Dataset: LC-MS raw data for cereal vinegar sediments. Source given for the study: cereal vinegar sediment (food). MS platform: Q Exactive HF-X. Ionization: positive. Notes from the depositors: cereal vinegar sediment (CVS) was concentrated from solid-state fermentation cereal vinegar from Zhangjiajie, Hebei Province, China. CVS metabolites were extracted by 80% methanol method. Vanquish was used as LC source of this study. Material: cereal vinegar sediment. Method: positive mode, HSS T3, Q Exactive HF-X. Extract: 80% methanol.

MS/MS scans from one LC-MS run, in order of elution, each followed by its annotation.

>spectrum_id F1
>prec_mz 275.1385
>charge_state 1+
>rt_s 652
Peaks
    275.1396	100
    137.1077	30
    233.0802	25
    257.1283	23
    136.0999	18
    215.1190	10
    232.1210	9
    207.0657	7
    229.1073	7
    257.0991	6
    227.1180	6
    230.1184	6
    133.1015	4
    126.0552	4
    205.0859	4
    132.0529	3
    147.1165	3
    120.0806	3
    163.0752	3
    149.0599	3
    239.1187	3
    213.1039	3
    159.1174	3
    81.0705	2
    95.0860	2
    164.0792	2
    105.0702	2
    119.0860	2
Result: The ion is C15H19N2O3+. This ion alone may not settle the call.
Peak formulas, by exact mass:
m/z 81.0705 C6H9+
m/z 95.0860 C7H11+
m/z 105.0702 C8H9+
m/z 119.0860 C9H11+
m/z 120.0806 C8H10N+
m/z 126.0552 C6H8NO2+
m/z 133.1015 C10H13+
m/z 136.0999 C8H12N2+•
m/z 137.1077 C8H13N2+
m/z 147.1165 C11H15+
m/z 149.0599 C9H9O2+
m/z 159.1174 C12H15+
m/z 163.0752 C10H11O2+
m/z 205.0859 C12H13O3+ (C3H6N2 lost)
m/z 213.1039 C13H13N2O+ (C2H6O2 lost)
m/z 215.1190 C13H15N2O+ (C2H4O2 lost)
m/z 227.1180 C14H15N2O+ (CH4O2 lost)
m/z 230.1184 C14H16NO2+ (CH3NO lost)
m/z 232.1210 C13H16N2O2+•
m/z 239.1187 C15H15N2O+ (2 H2O lost)
m/z 275.1396 precursor

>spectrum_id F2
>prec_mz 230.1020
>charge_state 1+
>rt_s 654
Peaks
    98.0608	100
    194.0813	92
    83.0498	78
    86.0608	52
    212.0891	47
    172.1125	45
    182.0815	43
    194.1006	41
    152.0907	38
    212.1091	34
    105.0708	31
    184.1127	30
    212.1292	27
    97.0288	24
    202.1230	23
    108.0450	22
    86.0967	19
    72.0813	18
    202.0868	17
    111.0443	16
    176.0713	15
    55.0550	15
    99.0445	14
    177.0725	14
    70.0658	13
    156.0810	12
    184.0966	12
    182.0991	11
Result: The ion is C10H16NO5+.
Peak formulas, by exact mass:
m/z 55.0550 C4H7+
m/z 70.0658 C4H8N+
m/z 72.0813 C4H10N+
m/z 83.0498 C5H7O+
m/z 86.0608 C4H8NO+
m/z 86.0967 C5H12N+
m/z 97.0288 C5H5O2+
m/z 98.0608 C5H8NO+
m/z 99.0445 C5H7O2+
m/z 105.0708 C8H9+
m/z 108.0450 C6H6NO+
m/z 111.0443 C6H7O2+
m/z 176.0713 C10H10NO2+ (3 H2O lost)
m/z 182.0815 C9H12NO3+ (CH4O2 lost)
m/z 194.0813 C10H12NO3+ (2 H2O lost)

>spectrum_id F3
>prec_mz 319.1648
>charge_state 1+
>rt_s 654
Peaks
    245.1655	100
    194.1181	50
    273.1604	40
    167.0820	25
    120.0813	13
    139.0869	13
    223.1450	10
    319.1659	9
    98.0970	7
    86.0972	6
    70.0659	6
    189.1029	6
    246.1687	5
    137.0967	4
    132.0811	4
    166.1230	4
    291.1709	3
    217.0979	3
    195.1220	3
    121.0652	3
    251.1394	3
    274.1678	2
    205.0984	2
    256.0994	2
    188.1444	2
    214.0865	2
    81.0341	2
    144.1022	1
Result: The ion is C17H23N2O4+.
Peak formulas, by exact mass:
m/z 70.0659 C4H8N+
m/z 86.0972 C5H12N+
m/z 98.0970 C6H12N+
m/z 120.0813 C8H10N+
m/z 137.0967 C9H13O+
m/z 139.0869 C7H11N2O+
m/z 167.0820 C8H11N2O2+
m/z 189.1029 C11H13N2O+
m/z 194.1181 C11H16NO2+
m/z 223.1450 C12H19N2O2+ (C5H4O2 lost)
m/z 245.1655 C15H21N2O+ (C2H2O3 lost)
m/z 273.1604 C16H21N2O2+ (CH2O2 lost)
m/z 319.1659 precursor

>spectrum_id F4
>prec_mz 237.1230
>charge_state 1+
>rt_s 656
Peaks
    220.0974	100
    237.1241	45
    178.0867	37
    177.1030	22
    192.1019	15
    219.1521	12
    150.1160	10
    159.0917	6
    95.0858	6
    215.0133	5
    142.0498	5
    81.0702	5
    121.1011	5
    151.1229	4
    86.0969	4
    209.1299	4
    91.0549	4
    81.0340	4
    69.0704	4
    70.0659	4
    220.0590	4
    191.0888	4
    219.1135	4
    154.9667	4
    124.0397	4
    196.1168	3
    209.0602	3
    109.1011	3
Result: The ion is C12H17N2O3+.
Peak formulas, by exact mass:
m/z 69.0704 C5H9+
m/z 70.0659 C4H8N+
m/z 81.0340 C5H5O+
m/z 81.0702 C6H9+
m/z 86.0969 C5H12N+
m/z 91.0549 C7H7+
m/z 95.0858 C7H11+
m/z 121.1011 C9H13+
m/z 142.0498 C6H8NO3+ (C6H9N lost)
m/z 150.1160 C9H14N2+•
m/z 151.1229 C9H15N2+ (C3H2O3 lost)
m/z 159.0917 C10H11N2+ (C2H6O3 lost)
m/z 177.1030 C10H13N2O+ (C2H4O2 lost)
m/z 178.0867 C10H12NO2+ (C2H5NO lost)
m/z 192.1019 C11H14NO2+ (CH3NO lost)
m/z 209.1299 C11H17N2O2+ (CO lost)
m/z 220.0974 C12H14NO3+ (NH3 lost)
m/z 237.1241 precursor

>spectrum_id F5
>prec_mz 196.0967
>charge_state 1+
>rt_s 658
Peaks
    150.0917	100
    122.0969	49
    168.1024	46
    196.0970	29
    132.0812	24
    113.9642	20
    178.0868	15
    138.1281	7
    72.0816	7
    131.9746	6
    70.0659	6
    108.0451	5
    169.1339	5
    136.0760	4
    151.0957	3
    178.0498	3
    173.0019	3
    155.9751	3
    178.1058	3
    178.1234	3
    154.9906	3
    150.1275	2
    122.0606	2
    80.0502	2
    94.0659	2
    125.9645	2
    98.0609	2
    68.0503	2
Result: The ion is C10H14NO3+.
Peak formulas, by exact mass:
m/z 70.0659 C4H8N+
m/z 72.0816 C4H10N+
m/z 108.0451 C6H6NO+ (C4H8O2 lost)
m/z 122.0969 C8H12N+ (C2H2O3 lost)
m/z 132.0812 C9H10N+ (CH2O2 + H2O lost)
m/z 136.0760 C8H10NO+ (C2H4O2 lost)
m/z 150.0917 C9H12NO+ (CH2O2 lost)
m/z 168.1024 C9H14NO2+ (CO lost)
m/z 178.0868 C10H12NO2+ (H2O lost)
m/z 196.0970 precursor

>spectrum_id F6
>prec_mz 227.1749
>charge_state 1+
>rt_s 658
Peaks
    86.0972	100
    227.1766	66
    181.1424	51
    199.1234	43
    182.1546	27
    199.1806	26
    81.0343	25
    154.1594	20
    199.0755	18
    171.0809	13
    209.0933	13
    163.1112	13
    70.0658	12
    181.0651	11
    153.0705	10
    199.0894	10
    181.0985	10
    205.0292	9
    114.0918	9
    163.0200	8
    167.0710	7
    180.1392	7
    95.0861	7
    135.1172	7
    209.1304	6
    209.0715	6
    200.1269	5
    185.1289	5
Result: Ion C12H23N2O2+, likely [M+H]+ of C12H22N2O2; structure open. Likely class: Carboxylic acids and derivatives.
Peak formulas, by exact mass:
m/z 70.0658 C4H8N+
m/z 81.0343 C5H5O+
m/z 86.0972 C5H12N+
m/z 95.0861 C7H11+
m/z 114.0918 C6H12NO+
m/z 135.1172 C10H15+ (C2H8N2O2 lost)
m/z 154.1594 C10H20N+ (C2H3NO2 lost)
m/z 180.1392 C11H18NO+ (CH5NO lost)
m/z 182.1546 C11H20NO+ (CH3NO lost)
m/z 185.1289 C9H17N2O2+ (C3H6 lost)
m/z 199.1806 C11H23N2O+ (CO lost)
m/z 227.1766 precursor

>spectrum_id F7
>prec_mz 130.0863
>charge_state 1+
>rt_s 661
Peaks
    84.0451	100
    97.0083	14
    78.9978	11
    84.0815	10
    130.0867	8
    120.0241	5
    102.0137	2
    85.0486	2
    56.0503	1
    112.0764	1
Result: The ion is C6H12NO2+.
Peak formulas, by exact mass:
m/z 84.0451 C4H6NO+ (C2H6O lost)
m/z 84.0815 C5H10N+ (CH2O2 lost)
m/z 130.0867 precursor

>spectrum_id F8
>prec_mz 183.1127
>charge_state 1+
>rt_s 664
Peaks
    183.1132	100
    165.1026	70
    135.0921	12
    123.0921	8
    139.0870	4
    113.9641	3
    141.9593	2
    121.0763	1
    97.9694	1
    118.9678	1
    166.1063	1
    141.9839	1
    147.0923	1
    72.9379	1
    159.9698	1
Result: The ion is C9H15N2O2+.
Peak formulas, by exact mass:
m/z 123.0921 C7H11N2+ (C2H4O2 lost)
m/z 135.0921 C8H11N2+ (CH4O2 lost)
m/z 139.0870 C7H11N2O+ (C2H4O lost)
m/z 165.1026 C9H13N2O+ (H2O lost)
m/z 183.1132 precursor

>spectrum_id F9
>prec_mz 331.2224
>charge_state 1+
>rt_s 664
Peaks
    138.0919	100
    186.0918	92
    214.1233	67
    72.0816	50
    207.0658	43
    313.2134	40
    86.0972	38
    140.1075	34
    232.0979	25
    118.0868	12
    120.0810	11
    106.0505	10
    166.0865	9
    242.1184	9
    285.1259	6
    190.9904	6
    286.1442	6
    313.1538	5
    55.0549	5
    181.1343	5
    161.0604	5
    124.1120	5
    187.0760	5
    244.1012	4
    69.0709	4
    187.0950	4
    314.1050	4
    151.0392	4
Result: Ion formula probably C16H31N2O5+.
Peak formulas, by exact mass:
m/z 55.0549 C4H7+
m/z 69.0709 C5H9+
m/z 72.0816 C4H10N+
m/z 86.0972 C5H12N+
m/z 106.0505 C3H8NO3+
m/z 118.0868 C5H12NO2+
m/z 120.0810 C8H10N+
m/z 124.1120 C8H14N+
m/z 138.0919 C8H12NO+
m/z 140.1075 C8H14NO+
m/z 161.0604 C10H9O2+
m/z 166.0865 C9H12NO2+
m/z 181.1343 C10H17N2O+
m/z 214.1233 C14H16NO+
m/z 313.2134 C16H29N2O4+ (H2O lost)

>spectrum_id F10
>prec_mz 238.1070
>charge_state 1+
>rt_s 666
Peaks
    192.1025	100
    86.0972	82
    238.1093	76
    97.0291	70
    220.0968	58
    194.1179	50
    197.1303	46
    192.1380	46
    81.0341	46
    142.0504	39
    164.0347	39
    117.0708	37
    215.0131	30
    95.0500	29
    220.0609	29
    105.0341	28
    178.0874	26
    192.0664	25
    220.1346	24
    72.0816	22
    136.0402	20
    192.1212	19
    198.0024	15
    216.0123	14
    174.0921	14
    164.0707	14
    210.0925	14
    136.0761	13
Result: The ion is C12H16NO4+.
Peak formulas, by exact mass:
m/z 72.0816 C4H10N+
m/z 81.0341 C5H5O+
m/z 86.0972 C5H12N+
m/z 95.0500 C6H7O+
m/z 97.0291 C5H5O2+
m/z 105.0341 C7H5O+
m/z 117.0708 C9H9+
m/z 136.0402 C7H6NO2+
m/z 136.0761 C8H10NO+
m/z 142.0504 C6H8NO3+ (C6H8O lost)
m/z 164.0347 C8H6NO3+ (C4H10O lost)
m/z 164.0707 C9H10NO2+ (C3H6O2 lost)
m/z 174.0921 C11H12NO+ (CH2O2 + H2O lost)
m/z 178.0874 C10H12NO2+ (C2H4O2 lost)
m/z 192.0664 C10H10NO3+ (C2H6O lost)
m/z 192.1025 C11H14NO2+ (CH2O2 lost)
m/z 194.1179 C11H16NO2+ (CO2 lost)
m/z 238.1093 precursor

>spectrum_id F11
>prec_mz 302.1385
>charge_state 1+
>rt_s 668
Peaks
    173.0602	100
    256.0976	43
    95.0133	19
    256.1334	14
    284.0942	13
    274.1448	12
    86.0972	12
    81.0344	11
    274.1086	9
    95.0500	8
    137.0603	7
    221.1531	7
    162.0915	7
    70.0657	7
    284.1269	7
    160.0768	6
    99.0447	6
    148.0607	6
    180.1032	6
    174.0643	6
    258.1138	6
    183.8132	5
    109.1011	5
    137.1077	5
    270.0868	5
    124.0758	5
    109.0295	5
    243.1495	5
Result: Ion C17H20NO4+, likely [M+H]+ of C17H19NO4; structure open.
Peak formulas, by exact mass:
m/z 70.0657 C4H8N+
m/z 81.0344 C5H5O+
m/z 86.0972 C5H12N+
m/z 95.0133 C5H3O2+
m/z 95.0500 C6H7O+
m/z 99.0447 C5H7O2+
m/z 109.0295 C6H5O2+
m/z 109.1011 C8H13+
m/z 124.0758 C7H10NO+
m/z 137.0603 C8H9O2+
m/z 148.0607 C5H10NO4+
m/z 160.0768 C10H10NO+
m/z 162.0915 C10H12NO+
m/z 173.0602 C11H9O2+
m/z 180.1032 C10H14NO2+
m/z 256.0976 C15H14NO3+ (C2H6O lost)
m/z 258.1138 C15H16NO3+ (C2H4O lost)
m/z 274.1086 C15H16NO4+ (C2H4 lost)
m/z 274.1448 C16H20NO3+ (CO lost)

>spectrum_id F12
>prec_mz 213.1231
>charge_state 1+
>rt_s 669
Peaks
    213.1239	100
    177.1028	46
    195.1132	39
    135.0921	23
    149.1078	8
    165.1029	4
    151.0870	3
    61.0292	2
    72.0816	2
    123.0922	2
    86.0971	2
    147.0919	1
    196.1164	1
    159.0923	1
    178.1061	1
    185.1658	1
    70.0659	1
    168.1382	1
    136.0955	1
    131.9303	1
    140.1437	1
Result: The ion is C10H17N2O3+. Likely class: Diazines.
Peak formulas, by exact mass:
m/z 61.0292 C2H5O2+
m/z 72.0816 C4H10N+
m/z 135.0921 C8H11N2+ (C2H6O3 lost)
m/z 149.1078 C9H13N2+ (CH2O2 + H2O lost)
m/z 151.0870 C8H11N2O+ (C2H6O2 lost)
m/z 165.1029 C9H13N2O+ (CH4O2 lost)
m/z 177.1028 C10H13N2O+ (2 H2O lost)
m/z 195.1132 C10H15N2O2+ (H2O lost)
m/z 213.1239 precursor

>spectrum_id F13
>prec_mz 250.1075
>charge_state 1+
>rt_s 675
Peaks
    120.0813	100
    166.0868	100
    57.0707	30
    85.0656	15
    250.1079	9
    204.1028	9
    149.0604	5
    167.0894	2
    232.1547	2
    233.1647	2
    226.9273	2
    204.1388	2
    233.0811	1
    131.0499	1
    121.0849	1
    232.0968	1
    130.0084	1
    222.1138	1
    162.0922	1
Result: Ion C13H16NO4+, likely [M+H]+ of C13H15NO4; structure open.
Peak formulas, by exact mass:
m/z 57.0707 C4H9+
m/z 85.0656 C5H9O+
m/z 120.0813 C8H10N+
m/z 149.0604 C9H9O2+
m/z 166.0868 C9H12NO2+ (C4H4O2 lost)
m/z 204.1028 C12H14NO2+ (CH2O2 lost)
m/z 250.1079 precursor

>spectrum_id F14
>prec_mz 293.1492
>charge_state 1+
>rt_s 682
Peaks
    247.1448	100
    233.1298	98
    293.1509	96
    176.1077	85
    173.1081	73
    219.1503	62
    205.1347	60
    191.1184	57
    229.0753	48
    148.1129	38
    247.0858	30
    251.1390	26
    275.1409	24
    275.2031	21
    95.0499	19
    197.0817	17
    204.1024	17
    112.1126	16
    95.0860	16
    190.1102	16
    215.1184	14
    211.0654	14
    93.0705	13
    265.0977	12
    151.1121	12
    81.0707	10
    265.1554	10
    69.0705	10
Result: Ion C15H21N2O4+, likely [M+H]+ of C15H20N2O4; structure open.
Peak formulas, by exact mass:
m/z 69.0705 C5H9+
m/z 81.0707 C6H9+
m/z 93.0705 C7H9+
m/z 95.0499 C6H7O+
m/z 95.0860 C7H11+
m/z 112.1126 C7H14N+
m/z 148.1129 C10H14N+
m/z 151.1121 C10H15O+
m/z 173.1081 C11H13N2+
m/z 176.1077 C11H14NO+
m/z 190.1102 C11H14N2O+•
m/z 191.1184 C11H15N2O+
m/z 197.0817 C10H13O4+ (C5H8N2 lost)
m/z 204.1024 C12H14NO2+ (C3H7NO2 lost)
m/z 205.1347 C12H17N2O+ (C3H4O3 lost)
m/z 215.1184 C13H15N2O+ (C2H6O3 lost)
m/z 219.1503 C13H19N2O+ (C2H2O3 lost)
m/z 229.0753 C13H11NO3+•
m/z 233.1298 C13H17N2O2+ (C2H4O2 lost)
m/z 247.0858 C13H13NO4+•
m/z 247.1448 C14H19N2O2+ (CH2O2 lost)
m/z 265.1554 C14H21N2O3+ (CO lost)
m/z 275.1409 C15H19N2O3+ (H2O lost)
m/z 293.1509 precursor

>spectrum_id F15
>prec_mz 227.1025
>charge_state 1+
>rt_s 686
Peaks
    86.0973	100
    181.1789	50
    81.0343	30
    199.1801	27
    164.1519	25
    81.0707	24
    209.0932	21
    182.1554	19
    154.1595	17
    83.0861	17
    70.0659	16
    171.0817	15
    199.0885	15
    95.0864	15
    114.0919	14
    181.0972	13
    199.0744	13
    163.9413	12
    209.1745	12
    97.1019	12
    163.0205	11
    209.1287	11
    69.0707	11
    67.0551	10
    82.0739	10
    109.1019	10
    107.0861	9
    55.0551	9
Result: The ion is C10H15N2O4+.
Peak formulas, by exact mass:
m/z 55.0551 C4H7+
m/z 67.0551 C5H7+
m/z 69.0707 C5H9+
m/z 70.0659 C4H8N+
m/z 81.0343 C5H5O+
m/z 81.0707 C6H9+
m/z 83.0861 C6H11+
m/z 86.0973 C5H12N+
m/z 95.0864 C7H11+
m/z 97.1019 C7H13+
m/z 107.0861 C8H11+
m/z 109.1019 C8H13+
m/z 114.0919 C6H12NO+
m/z 181.0972 C9H13N2O2+ (CH2O2 lost)
m/z 209.0932 C10H13N2O3+ (H2O lost)

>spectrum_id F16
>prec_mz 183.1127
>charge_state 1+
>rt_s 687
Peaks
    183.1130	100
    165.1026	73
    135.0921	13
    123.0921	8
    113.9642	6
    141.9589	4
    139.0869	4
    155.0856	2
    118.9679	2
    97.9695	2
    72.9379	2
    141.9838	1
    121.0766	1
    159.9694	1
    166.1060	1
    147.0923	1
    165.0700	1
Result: The ion is C9H15N2O2+.
Peak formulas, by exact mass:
m/z 123.0921 C7H11N2+ (C2H4O2 lost)
m/z 135.0921 C8H11N2+ (CH4O2 lost)
m/z 139.0869 C7H11N2O+ (C2H4O lost)
m/z 165.1026 C9H13N2O+ (H2O lost)
m/z 183.1130 precursor

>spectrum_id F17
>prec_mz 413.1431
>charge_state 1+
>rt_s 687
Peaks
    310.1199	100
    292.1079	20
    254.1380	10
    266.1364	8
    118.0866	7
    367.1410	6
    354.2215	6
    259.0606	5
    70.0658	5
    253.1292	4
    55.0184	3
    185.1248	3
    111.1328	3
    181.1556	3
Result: Unassigned.

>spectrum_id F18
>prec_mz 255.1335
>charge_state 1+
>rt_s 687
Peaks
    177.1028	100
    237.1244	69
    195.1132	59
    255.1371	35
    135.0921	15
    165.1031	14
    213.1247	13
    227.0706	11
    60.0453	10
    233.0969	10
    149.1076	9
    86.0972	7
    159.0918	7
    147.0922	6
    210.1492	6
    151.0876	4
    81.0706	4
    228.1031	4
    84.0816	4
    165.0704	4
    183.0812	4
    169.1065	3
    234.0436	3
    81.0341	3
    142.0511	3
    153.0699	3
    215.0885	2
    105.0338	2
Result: Ion C12H19N2O4+, likely [M+H]+ of C12H18N2O4; structure open.
Peak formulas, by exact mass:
m/z 60.0453 C2H6NO+
m/z 86.0972 C5H12N+
m/z 135.0921 C8H11N2+
m/z 147.0922 C9H11N2+
m/z 149.1076 C9H13N2+
m/z 151.0876 C8H11N2O+
m/z 159.0918 C10H11N2+ (C2H8O4 lost)
m/z 165.1031 C9H13N2O+ (C3H6O3 lost)
m/z 177.1028 C10H13N2O+ (C2H6O3 lost)
m/z 195.1132 C10H15N2O2+ (C2H4O2 lost)
m/z 213.1247 C10H17N2O3+ (C2H2O lost)
m/z 237.1244 C12H17N2O3+ (H2O lost)
m/z 255.1371 precursor

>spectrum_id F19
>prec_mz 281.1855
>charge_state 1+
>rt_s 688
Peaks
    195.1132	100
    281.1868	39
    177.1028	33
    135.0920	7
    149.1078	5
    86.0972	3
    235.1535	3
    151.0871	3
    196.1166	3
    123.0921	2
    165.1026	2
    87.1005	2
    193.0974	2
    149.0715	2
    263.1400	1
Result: The ion is C15H25N2O3+.
Peak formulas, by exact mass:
m/z 135.0920 C8H11N2+
m/z 149.1078 C9H13N2+
m/z 177.1028 C10H13N2O+
m/z 195.1132 C10H15N2O2+ (C5H10O lost)
m/z 281.1868 precursor

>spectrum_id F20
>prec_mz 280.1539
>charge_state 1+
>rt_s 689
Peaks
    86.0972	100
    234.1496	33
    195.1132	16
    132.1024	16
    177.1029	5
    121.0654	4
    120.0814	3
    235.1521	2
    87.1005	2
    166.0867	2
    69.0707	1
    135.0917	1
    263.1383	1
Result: The ion is C15H22NO4+.
Peak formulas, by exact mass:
m/z 86.0972 C5H12N+
m/z 132.1024 C6H14NO2+
m/z 234.1496 C14H20NO2+ (CH2O2 lost)

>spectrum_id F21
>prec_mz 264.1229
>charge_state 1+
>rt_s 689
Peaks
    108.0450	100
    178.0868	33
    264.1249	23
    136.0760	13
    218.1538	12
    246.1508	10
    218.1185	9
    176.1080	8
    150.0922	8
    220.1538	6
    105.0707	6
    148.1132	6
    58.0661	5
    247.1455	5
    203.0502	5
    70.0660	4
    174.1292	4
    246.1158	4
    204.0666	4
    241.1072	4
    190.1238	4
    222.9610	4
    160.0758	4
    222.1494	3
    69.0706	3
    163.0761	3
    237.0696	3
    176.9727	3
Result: Ion C14H18NO4+, likely [M+H]+ of C14H17NO4; structure open.
Peak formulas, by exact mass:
m/z 58.0661 C3H8N+
m/z 70.0660 C4H8N+
m/z 105.0707 C8H9+
m/z 108.0450 C6H6NO+
m/z 136.0760 C8H10NO+
m/z 148.1132 C10H14N+
m/z 150.0922 C9H12NO+
m/z 174.1292 C12H16N+ (C2H2O4 lost)
m/z 176.1080 C11H14NO+ (C3H4O3 lost)
m/z 178.0868 C10H12NO2+ (C4H6O2 lost)
m/z 218.1185 C13H16NO2+ (CH2O2 lost)
m/z 264.1249 precursor

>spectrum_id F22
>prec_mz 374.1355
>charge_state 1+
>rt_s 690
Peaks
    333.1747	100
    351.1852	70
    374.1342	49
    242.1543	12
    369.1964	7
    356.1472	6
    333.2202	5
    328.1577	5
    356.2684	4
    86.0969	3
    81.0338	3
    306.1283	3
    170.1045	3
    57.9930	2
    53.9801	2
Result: No confident match or formula.
